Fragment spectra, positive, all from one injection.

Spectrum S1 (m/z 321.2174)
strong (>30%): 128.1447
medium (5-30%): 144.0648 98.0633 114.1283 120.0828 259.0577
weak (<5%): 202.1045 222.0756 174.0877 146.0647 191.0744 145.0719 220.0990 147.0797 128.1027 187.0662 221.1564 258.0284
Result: Ion formula C18H29N2O3+; adduct and structure open. RT 198 s.
Fragment ions: 114.1283 C7H16N+; 128.1447 C8H18N+

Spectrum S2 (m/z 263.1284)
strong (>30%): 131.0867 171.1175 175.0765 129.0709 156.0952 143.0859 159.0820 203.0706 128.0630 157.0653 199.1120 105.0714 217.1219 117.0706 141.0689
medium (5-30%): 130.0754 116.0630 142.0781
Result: Ion formula C15H19O4+; adduct and structure open. RT 251 s.
Fragment ions: 116.0630 C9H8+•; 117.0706 C9H9+; 128.0630 C10H8+•; 129.0709 C10H9+; 131.0867 C10H11+; 142.0781 C11H10+•; 143.0859 C11H11+; 157.0653 C11H9O+; 159.0820 C11H11O+; 171.1175 C13H15+ loss of C2H4O4; 175.0765 C11H11O2+ loss of C4H8O2; 199.1120 C14H15O+ loss of CH2O2 + H2O; 203.0706 C12H11O3+ loss of C3H8O

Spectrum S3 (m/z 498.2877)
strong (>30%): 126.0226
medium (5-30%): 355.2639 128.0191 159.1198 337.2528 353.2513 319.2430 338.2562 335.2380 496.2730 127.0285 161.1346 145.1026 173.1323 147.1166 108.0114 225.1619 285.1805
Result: Ion formula C26H44NO6S+; adduct and structure open. Class: Steroids and steroid derivatives. RT 255 s.
Fragment ions: 108.0114 C2H6NO2S+; 126.0226 C2H8NO3S+; 128.0191 CH6NO6+; 145.1026 C11H13+; 147.1166 C11H15+; 319.2430 C24H31+; 335.2380 C24H31O+; 337.2528 C24H33O+; 338.2562 C16H36NO6+; 353.2513 C21H37O2S+; 355.2639 C24H35O2+

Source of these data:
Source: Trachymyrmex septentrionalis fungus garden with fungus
Mass spectrometer: maXis
Sample: material: fungus garden; strain: JKS1884; method: C18 reverse phase, ESI positive, maXis Q-TOF; extract: dichloromethane-methanol 2:1
Title: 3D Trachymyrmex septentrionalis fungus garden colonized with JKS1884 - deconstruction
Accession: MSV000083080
